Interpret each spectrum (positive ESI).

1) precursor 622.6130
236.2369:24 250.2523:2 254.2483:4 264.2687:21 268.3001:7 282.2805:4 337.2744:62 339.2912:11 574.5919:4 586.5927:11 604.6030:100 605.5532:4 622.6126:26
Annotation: C40H80NO3+; most likely C40H79NO3 as [M+H]+. No structure assigned. Class: Sphingolipids. Observed at 8.4 min.
Assigned peaks: 236.2369 = C16H30N+; 254.2483 = C16H32NO+; 264.2687 = C18H34N+; 268.3001 = C18H38N+; 282.2805 = C18H36NO+; 337.2744 = C21H37O3+; 339.2912 = C21H39O3+; 586.5927 = C40H76NO+ (loss of 2 H2O); 604.6030 = C40H78NO2+ (loss of H2O); 622.6126 = precursor

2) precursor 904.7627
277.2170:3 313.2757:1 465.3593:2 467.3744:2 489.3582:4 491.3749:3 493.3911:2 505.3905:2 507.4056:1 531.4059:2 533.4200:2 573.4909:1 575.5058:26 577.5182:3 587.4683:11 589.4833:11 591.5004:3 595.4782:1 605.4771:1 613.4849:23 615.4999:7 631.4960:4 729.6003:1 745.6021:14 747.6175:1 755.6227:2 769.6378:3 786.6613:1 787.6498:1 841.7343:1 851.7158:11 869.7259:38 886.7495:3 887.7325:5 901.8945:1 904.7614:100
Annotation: C55H102NO8+; most likely C55H98O8 as [M+NH4]+. No structure assigned. Class: Glycerolipids. Observed at 8.5 min.
Assigned peaks: 277.2170 = C18H29O2+; 465.3593 = C28H49O5+; 467.3744 = C28H51O5+; 489.3582 = C30H49O5+; 491.3749 = C30H51O5+; 493.3911 = C30H53O5+; 505.3905 = C31H53O5+; 531.4059 = C33H55O5+; 533.4200 = C33H57O5+; 575.5058 = C37H67O4+; 577.5182 = C37H69O4+; 587.4683 = C37H63O5+; 589.4833 = C37H65O5+; 591.5004 = C37H67O5+; 615.4999 = C39H67O5+; 631.4960 = C39H67O6+; 745.6021 = C46H81O7+; 851.7158 = C55H95O6+ (loss of 2 H2O + NH3); 869.7259 = C55H97O7+ (loss of H2O + NH3); 886.7495 = C55H100NO7+ (loss of H2O); 887.7325 = C55H99O8+ (loss of NH3); 904.7614 = precursor

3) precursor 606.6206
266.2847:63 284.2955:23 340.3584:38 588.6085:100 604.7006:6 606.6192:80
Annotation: The ion is C40H80NO2+. Class: Sphingolipids. Observed at 8.5 min.
Assigned peaks: 266.2847 = C18H36N+; 284.2955 = C18H38NO+; 340.3584 = C22H46NO+; 588.6085 = C40H78NO+ (loss of H2O); 606.6192 = precursor

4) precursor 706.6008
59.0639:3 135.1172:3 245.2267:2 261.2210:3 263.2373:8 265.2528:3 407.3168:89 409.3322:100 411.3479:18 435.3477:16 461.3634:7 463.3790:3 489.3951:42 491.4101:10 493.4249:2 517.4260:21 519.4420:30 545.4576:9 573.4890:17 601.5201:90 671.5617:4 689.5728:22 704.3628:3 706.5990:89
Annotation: Lipid: TG 40:3 (C43H76O6, [M+NH4]+). Sum composition; the individual chains are not resolved. Observed at 8.5 min.
Assigned peaks: 263.2373 = C18H31O+; 407.3168 = C25H43O4+; 409.3322 = C25H45O4+; 411.3479 = C25H47O4+; 435.3477 = C27H47O4+; 461.3634 = C29H49O4+; 489.3951 = C31H53O4+; 491.4101 = C31H55O4+; 517.4260 = C33H57O4+; 519.4420 = C33H59O4+; 545.4576 = C35H61O4+; 573.4890 = C37H65O4+; 601.5201 = C39H69O4+; 689.5728 = C43H77O6+ (loss of NH3); 706.5990 = precursor

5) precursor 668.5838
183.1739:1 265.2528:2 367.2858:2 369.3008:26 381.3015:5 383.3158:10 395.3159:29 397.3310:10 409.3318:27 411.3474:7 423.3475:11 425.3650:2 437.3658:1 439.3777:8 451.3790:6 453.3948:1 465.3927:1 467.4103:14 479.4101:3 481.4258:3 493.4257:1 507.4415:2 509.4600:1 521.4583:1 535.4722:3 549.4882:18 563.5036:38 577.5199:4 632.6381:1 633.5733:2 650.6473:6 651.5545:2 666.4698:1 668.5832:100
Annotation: triacylglycerol; TG 37:1; C40H74O6; [M+NH4]+. Only the total of carbons and double bonds is known. Observed at 8.6 min.
Assigned peaks: 265.2528 = C18H33O+; 367.2858 = C22H39O4+; 369.3008 = C22H41O4+; 381.3015 = C23H41O4+; 383.3158 = C23H43O4+; 395.3159 = C24H43O4+; 397.3310 = C24H45O4+; 409.3318 = C25H45O4+; 411.3474 = C25H47O4+; 423.3475 = C26H47O4+; 425.3650 = C26H49O4+; 439.3777 = C27H51O4+; 451.3790 = C28H51O4+; 467.4103 = C29H55O4+; 479.4101 = C30H55O4+; 481.4258 = C30H57O4+; 507.4415 = C32H59O4+; 535.4722 = C34H63O4+; 549.4882 = C35H65O4+; 563.5036 = C36H67O4+; 577.5199 = C37H69O4+ (loss of C3H9NO2); 651.5545 = C40H75O6+ (loss of NH3); 668.5832 = precursor

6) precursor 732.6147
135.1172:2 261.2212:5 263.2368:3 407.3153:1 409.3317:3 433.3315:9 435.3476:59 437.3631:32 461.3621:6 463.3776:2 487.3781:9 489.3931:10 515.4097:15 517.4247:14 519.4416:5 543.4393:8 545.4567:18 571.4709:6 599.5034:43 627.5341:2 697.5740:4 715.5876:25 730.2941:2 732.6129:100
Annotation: triacylglycerol; TG 42:4; C45H78O6; [M+NH4]+. Only the total of carbons and double bonds is known. Observed at 8.6 min.
Assigned peaks: 261.2212 = C18H29O+; 263.2368 = C18H31O+; 409.3317 = C25H45O4+; 433.3315 = C27H45O4+; 435.3476 = C27H47O4+; 437.3631 = C27H49O4+; 461.3621 = C29H49O4+; 487.3781 = C31H51O4+; 489.3931 = C31H53O4+; 515.4097 = C33H55O4+; 517.4247 = C33H57O4+; 519.4416 = C33H59O4+; 543.4393 = C35H59O4+; 545.4567 = C35H61O4+; 571.4709 = C37H63O4+; 599.5034 = C39H67O4+; 697.5740 = C45H77O5+ (loss of H2O + NH3); 715.5876 = C45H79O6+ (loss of NH3); 732.6129 = precursor

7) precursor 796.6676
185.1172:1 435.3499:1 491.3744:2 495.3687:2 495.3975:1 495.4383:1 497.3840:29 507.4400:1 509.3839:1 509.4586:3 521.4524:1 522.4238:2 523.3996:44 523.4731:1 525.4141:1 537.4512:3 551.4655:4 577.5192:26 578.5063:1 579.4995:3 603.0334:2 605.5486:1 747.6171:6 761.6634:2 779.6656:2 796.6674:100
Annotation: C47H90NO8+; most likely C47H86O8 as [M+NH4]+. No structure assigned. Class: Glycerolipids. Observed at 8.6 min.
Candidates for C47H86O8 [M+NH4]+, with the chance of each: CCCCCCCCC=CCCCCCCCC(=O)OCC(COC(=O)CCCCCCCCCCCCCCC)OC(=O)CCCCCCCC(=O)OC (in silico), p=0.10; CCCCCCCCC=CCCCCCCCC(=O)OC(COC(=O)CCCCCCCCCCCCCCC)COC(=O)CCCCCCCC(=O)OC (in silico), p=0.08; something else, p=0.82
Assigned peaks: 495.3687 = C29H51O6+; 497.3840 = C29H53O6+; 509.4586 = C32H61O4+; 523.3996 = C31H55O6+; 537.4512 = C33H61O5+; 551.4655 = C34H63O5+; 577.5192 = C37H69O4+; 579.4995 = C36H67O5+; 747.6171 = C46H83O7+ (loss of CH7NO); 796.6674 = precursor

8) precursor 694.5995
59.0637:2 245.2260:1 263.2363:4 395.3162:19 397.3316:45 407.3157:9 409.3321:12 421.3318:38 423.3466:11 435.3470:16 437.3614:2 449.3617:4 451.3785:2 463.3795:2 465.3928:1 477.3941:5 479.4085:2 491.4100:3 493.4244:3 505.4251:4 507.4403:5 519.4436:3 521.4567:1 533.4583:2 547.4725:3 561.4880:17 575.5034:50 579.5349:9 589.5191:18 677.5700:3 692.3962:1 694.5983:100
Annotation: Lipid: TG 39:2 (C42H76O6, [M+NH4]+). Observed at 8.6 min.
Assigned peaks: 263.2363 = C18H31O+; 395.3162 = C24H43O4+; 397.3316 = C24H45O4+; 407.3157 = C25H43O4+; 409.3321 = C25H45O4+; 421.3318 = C26H45O4+; 423.3466 = C26H47O4+; 435.3470 = C27H47O4+; 437.3614 = C27H49O4+; 449.3617 = C28H49O4+; 451.3785 = C28H51O4+; 477.3941 = C30H53O4+; 491.4100 = C31H55O4+; 493.4244 = C31H57O4+; 505.4251 = C32H57O4+; 507.4403 = C32H59O4+; 519.4436 = C33H59O4+; 547.4725 = C35H63O4+; 561.4880 = C36H65O4+; 575.5034 = C37H67O4+; 579.5349 = C37H71O4+; 589.5191 = C38H69O4+; 677.5700 = C42H77O6+ (loss of NH3); 694.5983 = precursor

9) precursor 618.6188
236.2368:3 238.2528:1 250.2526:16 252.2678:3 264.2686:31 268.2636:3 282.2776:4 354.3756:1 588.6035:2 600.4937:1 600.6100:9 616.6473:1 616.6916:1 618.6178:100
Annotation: Fragments are those of a ceramide. Mass fits Cer 41:1;O2, C41H81NO3, as [M+H-H2O]+. Observed at 8.6 min.
Assigned peaks: 236.2368 = C16H30N+; 238.2528 = C16H32N+; 250.2526 = C17H32N+; 252.2678 = C17H34N+; 264.2686 = C18H34N+; 268.2636 = C17H34NO+; 282.2776 = C18H36NO+; 600.6100 = C41H78NO+ (loss of H2O); 618.6178 = precursor

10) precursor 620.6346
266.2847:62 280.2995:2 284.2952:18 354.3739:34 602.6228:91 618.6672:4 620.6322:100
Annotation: The ion is C41H82NO2+. Class: Sphingolipids. Observed at 8.7 min.
Assigned peaks: 266.2847 = C18H36N+; 284.2952 = C18H38NO+; 354.3739 = C23H48NO+; 602.6228 = C41H80NO+ (loss of H2O); 620.6322 = precursor

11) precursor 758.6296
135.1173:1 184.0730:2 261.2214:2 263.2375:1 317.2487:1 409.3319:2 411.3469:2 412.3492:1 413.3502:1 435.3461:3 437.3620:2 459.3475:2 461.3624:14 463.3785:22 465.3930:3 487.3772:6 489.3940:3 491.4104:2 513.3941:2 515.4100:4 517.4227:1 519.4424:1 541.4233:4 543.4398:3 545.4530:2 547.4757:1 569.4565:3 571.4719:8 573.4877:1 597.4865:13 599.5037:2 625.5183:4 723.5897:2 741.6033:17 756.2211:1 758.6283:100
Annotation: triacylglycerol; TG 44:5; C47H80O6; [M+NH4]+. Sum composition; the individual chains are not resolved. Observed at 8.7 min.
Assigned peaks: 261.2214 = C18H29O+; 409.3319 = C25H45O4+; 411.3469 = C25H47O4+; 435.3461 = C27H47O4+; 437.3620 = C27H49O4+; 459.3475 = C29H47O4+; 461.3624 = C29H49O4+; 463.3785 = C29H51O4+; 465.3930 = C29H53O4+; 487.3772 = C31H51O4+; 489.3940 = C31H53O4+; 491.4104 = C31H55O4+; 513.3941 = C33H53O4+; 515.4100 = C33H55O4+; 517.4227 = C33H57O4+; 541.4233 = C35H57O4+; 543.4398 = C35H59O4+; 545.4530 = C35H61O4+; 569.4565 = C37H61O4+; 571.4719 = C37H63O4+; 573.4877 = C37H65O4+; 597.4865 = C39H65O4+; 599.5037 = C39H67O4+; 625.5183 = C41H69O4+; 723.5897 = C47H79O5+ (loss of H2O + NH3); 741.6033 = C47H81O6+ (loss of NH3); 758.6283 = precursor

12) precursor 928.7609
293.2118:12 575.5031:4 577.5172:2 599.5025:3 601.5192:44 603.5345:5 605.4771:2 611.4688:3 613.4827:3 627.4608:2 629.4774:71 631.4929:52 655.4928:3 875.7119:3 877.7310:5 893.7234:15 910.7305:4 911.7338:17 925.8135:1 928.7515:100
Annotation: The ion is C55H103NNaO8+. This ion alone may not settle the call. Observed at 8.7 min.
Assigned peaks: 293.2118 = C18H29O3+; 613.4827 = C37H66NaO5+; 629.4774 = C37H66NaO6+; 655.4928 = C39H68NaO6+; 911.7338 = C55H100NaO8+ (loss of NH3); 928.7515 = precursor

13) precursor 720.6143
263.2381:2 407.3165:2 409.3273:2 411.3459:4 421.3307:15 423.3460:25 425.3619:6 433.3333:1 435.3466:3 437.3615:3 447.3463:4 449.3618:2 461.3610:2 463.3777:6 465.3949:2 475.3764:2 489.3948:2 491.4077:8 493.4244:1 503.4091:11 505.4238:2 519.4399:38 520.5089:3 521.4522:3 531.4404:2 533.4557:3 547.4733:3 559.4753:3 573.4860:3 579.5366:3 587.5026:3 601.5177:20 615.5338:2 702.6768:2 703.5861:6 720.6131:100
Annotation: [M+NH4]+ of TG 41:3, C44H78O6 (rule-based lipid annotation). Observed at 8.7 min.
Assigned peaks: 263.2381 = C18H31O+; 407.3165 = C25H43O4+; 411.3459 = C25H47O4+; 421.3307 = C26H45O4+; 423.3460 = C26H47O4+; 425.3619 = C26H49O4+; 435.3466 = C27H47O4+; 437.3615 = C27H49O4+; 447.3463 = C28H47O4+; 449.3618 = C28H49O4+; 461.3610 = C29H49O4+; 463.3777 = C29H51O4+; 465.3949 = C29H53O4+; 475.3764 = C30H51O4+; 489.3948 = C31H53O4+; 491.4077 = C31H55O4+; 503.4091 = C32H55O4+; 505.4238 = C32H57O4+; 519.4399 = C33H59O4+; 520.5089 = C34H66NO2+; 531.4404 = C34H59O4+; 533.4557 = C34H61O4+; 547.4733 = C35H63O4+; 559.4753 = C36H63O4+; 573.4860 = C37H65O4+; 579.5366 = C37H71O4+; 587.5026 = C38H67O4+; 601.5177 = C39H69O4+; 615.5338 = C40H71O4+; 703.5861 = C44H79O6+ (loss of NH3); 720.6131 = precursor

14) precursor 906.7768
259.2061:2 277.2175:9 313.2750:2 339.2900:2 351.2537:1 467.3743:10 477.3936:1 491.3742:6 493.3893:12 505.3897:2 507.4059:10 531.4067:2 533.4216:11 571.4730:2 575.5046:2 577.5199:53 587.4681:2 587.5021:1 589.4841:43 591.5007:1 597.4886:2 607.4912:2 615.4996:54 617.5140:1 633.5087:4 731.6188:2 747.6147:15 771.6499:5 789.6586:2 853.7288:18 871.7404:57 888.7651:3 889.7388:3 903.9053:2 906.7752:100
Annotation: Ion formula probably C55H104NO8+. Observed at 8.8 min.
Assigned peaks: 259.2061 = C18H27O+; 277.2175 = C18H29O2+; 467.3743 = C28H51O5+; 491.3742 = C30H51O5+; 493.3893 = C30H53O5+; 507.4059 = C31H55O5+; 533.4216 = C33H57O5+; 577.5199 = C37H69O4+; 589.4841 = C37H65O5+; 607.4912 = C37H67O6+; 633.5087 = C39H69O6+; 747.6147 = C46H83O7+; 853.7288 = C55H97O6+ (loss of 2 H2O + NH3); 871.7404 = C55H99O7+ (loss of H2O + NH3); 888.7651 = C55H102NO7+ (loss of H2O); 906.7752 = precursor

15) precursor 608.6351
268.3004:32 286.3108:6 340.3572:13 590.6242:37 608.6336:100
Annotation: C40H82NO2+; most likely C40H81NO2 as [M+H]+. No structure assigned. Class: Fatty Acyls. Observed at 8.8 min.
Candidates for C40H81NO2 [M+H]+, with the chance of each: N-[(2S,3R)-3-hydroxyoctadecan-2-yl]docosanamide, CCCCCCCCCCCCCCCCCCCCCC(=O)NC(C)C(O)CCCCCCCCCCCCCCC, p=0.30; CCCCCCCCCCCCCCCCCCCCCC(=O)NC(CO)CCCCCCCCCCCCCCCC (in silico), p=0.05; something else, p=0.65
Assigned peaks: 268.3004 = C18H38N+; 286.3108 = C18H40NO+; 340.3572 = C22H46NO+; 590.6242 = C40H80NO+ (loss of H2O); 608.6336 = precursor

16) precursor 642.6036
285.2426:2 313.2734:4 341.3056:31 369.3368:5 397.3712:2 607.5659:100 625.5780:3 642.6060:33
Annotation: Level 3: DG 18:0_18:0 | C39H76O5 | [M+NH4]+. The spectrum gives chain length, not branching or attachment site. Observed at 8.8 min.
Assigned peaks: 313.2734 = C19H37O3+; 341.3056 = C21H41O3+; 369.3368 = C23H45O3+; 607.5659 = C39H75O4+ (loss of H2O + NH3); 642.6060 = precursor

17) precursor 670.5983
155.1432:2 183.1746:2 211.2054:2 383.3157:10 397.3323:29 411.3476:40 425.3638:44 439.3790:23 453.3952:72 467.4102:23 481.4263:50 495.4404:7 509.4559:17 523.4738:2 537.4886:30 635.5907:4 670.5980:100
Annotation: Lipid: TG 37:0 (C40H76O6, [M+NH4]+). Sum composition; the individual chains are not resolved. Observed at 8.8 min.
Assigned peaks: 383.3157 = C23H43O4+; 397.3323 = C24H45O4+; 411.3476 = C25H47O4+; 425.3638 = C26H49O4+; 439.3790 = C27H51O4+; 453.3952 = C28H53O4+; 467.4102 = C29H55O4+; 481.4263 = C30H57O4+; 495.4404 = C31H59O4+; 509.4559 = C32H61O4+; 537.4886 = C34H65O4+; 670.5980 = precursor

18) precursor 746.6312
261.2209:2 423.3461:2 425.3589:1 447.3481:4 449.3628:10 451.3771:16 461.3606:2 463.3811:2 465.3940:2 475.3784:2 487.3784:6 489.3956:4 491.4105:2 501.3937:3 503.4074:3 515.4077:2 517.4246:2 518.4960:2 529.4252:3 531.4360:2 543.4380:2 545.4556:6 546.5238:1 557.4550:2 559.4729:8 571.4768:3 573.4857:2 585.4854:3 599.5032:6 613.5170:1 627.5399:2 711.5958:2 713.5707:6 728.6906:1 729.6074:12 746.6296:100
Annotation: Lipid: TG 43:4 (C46H80O6, [M+NH4]+). Only the total of carbons and double bonds is known. Observed at 8.8 min.
Assigned peaks: 261.2209 = C18H29O+; 423.3461 = C26H47O4+; 447.3481 = C28H47O4+; 449.3628 = C28H49O4+; 451.3771 = C28H51O4+; 461.3606 = C29H49O4+; 463.3811 = C29H51O4+; 465.3940 = C29H53O4+; 475.3784 = C30H51O4+; 487.3784 = C31H51O4+; 489.3956 = C31H53O4+; 491.4105 = C31H55O4+; 501.3937 = C32H53O4+; 503.4074 = C32H55O4+; 515.4077 = C33H55O4+; 517.4246 = C33H57O4+; 518.4960 = C34H64NO2+; 529.4252 = C34H57O4+; 543.4380 = C35H59O4+; 545.4556 = C35H61O4+; 546.5238 = C36H68NO2+; 557.4550 = C36H61O4+; 559.4729 = C36H63O4+; 571.4768 = C37H63O4+; 573.4857 = C37H65O4+; 585.4854 = C38H65O4+; 599.5032 = C39H67O4+; 613.5170 = C40H69O4+; 711.5958 = C46H79O5+ (loss of H2O + NH3); 729.6074 = C46H81O6+ (loss of NH3); 746.6296 = precursor

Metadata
Sample origin: Homo sapiens
Method: QTOF positive mode
Material: white subcutaneous adipose tissue
Title: Metabolomics Workbench ST000662 - GNPS - Lipidomics of hormone-sensitive lipase variants
Repository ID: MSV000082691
